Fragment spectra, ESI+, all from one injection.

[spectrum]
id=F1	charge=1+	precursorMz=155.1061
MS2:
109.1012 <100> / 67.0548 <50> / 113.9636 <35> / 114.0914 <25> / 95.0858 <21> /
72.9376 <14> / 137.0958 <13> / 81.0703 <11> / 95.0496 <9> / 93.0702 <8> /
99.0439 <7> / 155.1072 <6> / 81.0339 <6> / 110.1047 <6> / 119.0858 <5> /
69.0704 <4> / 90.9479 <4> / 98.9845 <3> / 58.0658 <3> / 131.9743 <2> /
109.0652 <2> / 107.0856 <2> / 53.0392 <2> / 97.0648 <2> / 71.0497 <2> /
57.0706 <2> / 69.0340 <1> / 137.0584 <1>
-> C9H15O2+; most likely C9H14O2 as [M+H]+. No structure assigned. Retention 8.8 min.
Candidates for C9H14O2 [M+H]+, with the chance of each: 14% 5-pent-1-enyloxolan-2-one, CCCC=CC1CCC(=O)O1 | 86% other
Peak assignments: 155.1072 precursor | 137.0958 C9H13O+ | 119.0858 C9H11+ | 109.1012 C8H13+ | 99.0439 C5H7O2+ | 95.0858 C7H11+ | 95.0496 C6H7O+ | 93.0702 C7H9+ | 81.0703 C6H9+ | 81.0339 C5H5O+ | 69.0704 C5H9+ | 67.0548 C5H7+

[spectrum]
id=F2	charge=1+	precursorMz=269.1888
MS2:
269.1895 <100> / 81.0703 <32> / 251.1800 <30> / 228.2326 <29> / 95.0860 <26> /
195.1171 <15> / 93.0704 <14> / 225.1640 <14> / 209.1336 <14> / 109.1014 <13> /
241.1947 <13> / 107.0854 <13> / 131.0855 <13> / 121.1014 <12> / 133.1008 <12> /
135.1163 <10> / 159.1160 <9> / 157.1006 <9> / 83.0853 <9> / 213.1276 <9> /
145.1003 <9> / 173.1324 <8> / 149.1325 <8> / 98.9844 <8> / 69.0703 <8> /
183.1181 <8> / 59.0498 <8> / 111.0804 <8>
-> Composition C19H25O+; not identified further. Retention 8.9 min.
Peak assignments: 269.1895 precursor | 251.1800 C19H23+ | 241.1947 C18H25+ | 225.1640 C17H21+ | 213.1276 C15H17O+ | 195.1171 C15H15+ | 173.1324 C13H17+ | 159.1160 C12H15+ | 157.1006 C12H13+ | 149.1325 C11H17+ | 145.1003 C11H13+ | 135.1163 C10H15+ | 133.1008 C10H13+ | 131.0855 C10H11+ | 121.1014 C9H13+ | 111.0804 C7H11O+ | 109.1014 C8H13+ | 107.0854 C8H11+ | 95.0860 C7H11+ | 93.0704 C7H9+ | 83.0853 C6H11+ | 81.0703 C6H9+ | 69.0703 C5H9+ | 59.0498 C3H7O+

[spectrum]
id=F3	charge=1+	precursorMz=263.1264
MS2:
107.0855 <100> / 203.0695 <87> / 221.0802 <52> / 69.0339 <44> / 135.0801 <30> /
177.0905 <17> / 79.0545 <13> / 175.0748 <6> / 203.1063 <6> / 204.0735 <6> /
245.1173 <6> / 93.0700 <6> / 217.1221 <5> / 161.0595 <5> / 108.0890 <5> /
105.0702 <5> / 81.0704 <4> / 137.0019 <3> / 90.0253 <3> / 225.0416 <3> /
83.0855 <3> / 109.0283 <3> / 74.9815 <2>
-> Composition C15H19O4+; not identified further. Retention 9.2 min.
Peak assignments: 245.1173 C15H17O3+ | 221.0802 C12H13O4+ | 217.1221 C14H17O2+ | 203.1063 C13H15O2+ | 203.0695 C12H11O3+ | 177.0905 C11H13O2+ | 175.0748 C11H11O2+ | 161.0595 C10H9O2+ | 135.0801 C9H11O+ | 107.0855 C8H11+ | 105.0702 C8H9+ | 93.0700 C7H9+ | 81.0704 C6H9+ | 79.0545 C6H7+ | 69.0339 C4H5O+

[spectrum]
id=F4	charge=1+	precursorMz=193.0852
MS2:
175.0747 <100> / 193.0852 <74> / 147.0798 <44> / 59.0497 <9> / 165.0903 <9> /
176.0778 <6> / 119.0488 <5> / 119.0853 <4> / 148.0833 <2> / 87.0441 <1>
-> C11H13O3+; most likely C11H12O3 as [M+H]+. No structure assigned. Retention 9.0 min.
Candidates for C11H12O3 [M+H]+, with the chance of each: 13% 5-Methylmellein, Cc1ccc(O)c2c1CC(C)OC2=O | 13% 8-methoxy-3-methyl-3,4-dihydro-1H-2-benzopyran-1-one, COc1cccc2c1C(=O)OC(C)C2 | 5% 8-hydroxy-3,7-dimethyl-3,4-dihydroisochromen-1-one, Cc1ccc2c(c1O)C(=O)OC(C)C2 | 5% 8-hydroxy-3,6-dimethyl-3,4-dihydroisochromen-1-one, Cc1cc(O)c2c(c1)CC(C)OC2=O | 64% other
Peak assignments: 193.0852 precursor | 175.0747 C11H11O2+ | 165.0903 C10H13O2+ | 147.0798 C10H11O+ | 119.0488 C8H7O+ | 59.0497 C3H7O+

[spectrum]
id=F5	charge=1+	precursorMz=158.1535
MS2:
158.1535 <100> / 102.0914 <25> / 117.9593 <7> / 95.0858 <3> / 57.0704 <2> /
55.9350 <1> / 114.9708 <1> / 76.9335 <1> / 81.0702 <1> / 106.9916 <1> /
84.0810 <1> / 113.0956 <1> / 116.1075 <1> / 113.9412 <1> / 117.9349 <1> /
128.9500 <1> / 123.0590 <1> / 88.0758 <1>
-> C9H20NO+; most likely C9H19NO as [M+H]+. No structure assigned. Retention 8.8 min.
Peak assignments: 158.1535 precursor | 102.0914 C5H12NO+ | 95.0858 C7H11+ | 57.0704 C4H9+

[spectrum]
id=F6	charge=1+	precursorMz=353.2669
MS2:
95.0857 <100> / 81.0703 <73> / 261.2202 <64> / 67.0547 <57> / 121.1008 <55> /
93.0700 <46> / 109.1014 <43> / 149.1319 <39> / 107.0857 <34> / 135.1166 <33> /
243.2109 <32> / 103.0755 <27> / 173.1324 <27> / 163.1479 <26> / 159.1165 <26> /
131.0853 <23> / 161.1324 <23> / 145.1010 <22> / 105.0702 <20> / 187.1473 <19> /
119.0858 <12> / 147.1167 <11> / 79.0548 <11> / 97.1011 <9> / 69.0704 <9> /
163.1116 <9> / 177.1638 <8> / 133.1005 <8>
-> [M+H]+ of MG 18:3, C21H36O4. Retention 9.2 min.
Peak assignments: 261.2202 C18H29O+ | 243.2109 C18H27+ | 187.1473 C14H19+ | 177.1638 C13H21+ | 173.1324 C13H17+ | 163.1479 C12H19+ | 163.1116 C11H15O+ | 161.1324 C12H17+ | 159.1165 C12H15+ | 149.1319 C11H17+ | 147.1167 C11H15+ | 145.1010 C11H13+ | 135.1166 C10H15+ | 133.1005 C10H13+ | 131.0853 C10H11+ | 121.1008 C9H13+ | 119.0858 C9H11+ | 109.1014 C8H13+ | 107.0857 C8H11+ | 105.0702 C8H9+ | 103.0755 C5H11O2+ | 97.1011 C7H13+ | 95.0857 C7H11+ | 93.0700 C7H9+ | 81.0703 C6H9+ | 79.0548 C6H7+ | 69.0704 C5H9+ | 67.0547 C5H7+

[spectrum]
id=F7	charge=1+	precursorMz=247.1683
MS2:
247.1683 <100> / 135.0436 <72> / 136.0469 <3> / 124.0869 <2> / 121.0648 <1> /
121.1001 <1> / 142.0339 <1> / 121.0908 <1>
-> Composition C16H23O2+; not identified further. Retention 9.4 min.
Candidates for C16H22O2 [M+H]+, with the chance of each: 10% 2-hexyl-6-methyl-2,3-dihydrochromen-4-one, CCCCCCC1CC(=O)c2cc(C)ccc2O1 | 5% 1-(4-methoxyphenyl)non-2-en-1-one, CCCCCCC=CC(=O)c1ccc(OC)cc1 | 85% other
Peak assignments: 247.1683 precursor | 135.0436 C8H7O2+

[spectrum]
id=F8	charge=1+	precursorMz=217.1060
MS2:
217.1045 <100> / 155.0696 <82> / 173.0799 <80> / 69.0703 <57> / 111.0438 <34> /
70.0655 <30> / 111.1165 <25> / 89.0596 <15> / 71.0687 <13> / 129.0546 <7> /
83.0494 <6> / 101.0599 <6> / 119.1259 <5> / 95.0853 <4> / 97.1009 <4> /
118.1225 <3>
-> Unassigned. Retention 9.3 min.

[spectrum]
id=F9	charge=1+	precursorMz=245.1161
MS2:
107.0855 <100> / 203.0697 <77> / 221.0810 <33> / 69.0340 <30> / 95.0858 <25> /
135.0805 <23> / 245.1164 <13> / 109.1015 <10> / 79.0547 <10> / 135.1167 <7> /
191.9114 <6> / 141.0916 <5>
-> Composition C15H17O3+; not identified further. May be an in-source fragment. Retention 9.2 min.
Peak assignments: 245.1164 precursor | 203.0697 C12H11O3+ | 141.0916 C8H13O2+ | 135.0805 C9H11O+ | 109.1015 C8H13+ | 107.0855 C8H11+ | 95.0858 C7H11+ | 79.0547 C6H7+ | 69.0340 C4H5O+

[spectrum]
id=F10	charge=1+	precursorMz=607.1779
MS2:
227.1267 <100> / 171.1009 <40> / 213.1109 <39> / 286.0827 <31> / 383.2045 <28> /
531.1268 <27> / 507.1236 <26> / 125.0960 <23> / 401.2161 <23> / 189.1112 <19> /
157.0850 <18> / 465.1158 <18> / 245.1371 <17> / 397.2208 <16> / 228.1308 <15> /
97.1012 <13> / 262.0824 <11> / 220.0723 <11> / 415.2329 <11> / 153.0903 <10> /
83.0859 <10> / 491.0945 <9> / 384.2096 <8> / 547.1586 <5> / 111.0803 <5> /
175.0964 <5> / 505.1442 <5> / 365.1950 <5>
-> Composition C32H31O12+; not identified further. Retention 8.9 min.
Peak assignments: 547.1586 C30H27O10+ | 531.1268 C29H23O10+ | 491.0945 C26H19O10+ | 465.1158 C25H21O9+ | 286.0827 C16H14O5+• | 262.0824 C14H14O5+• | 245.1371 C12H21O5+ | 227.1267 C12H19O4+ | 220.0723 C12H12O4+• | 213.1109 C11H17O4+ | 189.1112 C9H17O4+ | 175.0964 C8H15O4+ | 171.1009 C9H15O3+ | 157.0850 C8H13O3+ | 153.0903 C9H13O2+ | 125.0960 C8H13O+ | 111.0803 C7H11O+ | 97.1012 C7H13+ | 83.0859 C6H11+

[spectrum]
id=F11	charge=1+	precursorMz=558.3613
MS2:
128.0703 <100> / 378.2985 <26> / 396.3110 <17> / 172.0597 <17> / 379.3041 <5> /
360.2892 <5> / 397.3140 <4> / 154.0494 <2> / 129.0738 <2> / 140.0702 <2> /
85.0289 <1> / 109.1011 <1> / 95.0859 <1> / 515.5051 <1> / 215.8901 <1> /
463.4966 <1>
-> C29H52NO9+; most likely C29H51NO9 as [M+H]+. No structure assigned. Likely class: Fatty Acyls. Retention 9.4 min.
Candidates for C29H51NO9 [M+H]+, with the chance of each: 30% Epicoccamide, CC(CCCCCCCCCCCCCCOC1OC(CO)C(O)C(O)C1O)C(O)=C1C(=O)C(C)N(C)C1=O | 70% other
Peak assignments: 396.3110 C23H42NO4+ | 378.2985 C23H40NO3+ | 360.2892 C23H38NO2+ | 172.0597 C7H10NO4+ | 128.0703 C6H10NO2+

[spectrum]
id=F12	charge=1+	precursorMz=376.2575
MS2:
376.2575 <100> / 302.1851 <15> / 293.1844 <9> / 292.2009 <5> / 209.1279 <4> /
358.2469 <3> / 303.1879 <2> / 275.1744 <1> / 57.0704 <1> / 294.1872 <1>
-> Composition C21H34N3O3+; not identified further. Likely class: Benzene and substituted derivatives. Retention 9.0 min.
Peak assignments: 376.2575 precursor | 358.2469 C21H32N3O2+ | 302.1851 C17H24N3O2+ | 293.1844 C16H25N2O3+ | 292.2009 C16H26N3O2+ | 275.1744 C16H23N2O2+ | 209.1279 C11H17N2O2+ | 57.0704 C4H9+

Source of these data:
The study covers: Bacteria, Fungi
Mass spectrometer: Q Exactive Plus
Preparation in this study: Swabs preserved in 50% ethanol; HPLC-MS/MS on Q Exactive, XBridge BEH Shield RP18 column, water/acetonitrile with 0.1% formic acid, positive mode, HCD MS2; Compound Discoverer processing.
Material: building material coupon swab
Setting: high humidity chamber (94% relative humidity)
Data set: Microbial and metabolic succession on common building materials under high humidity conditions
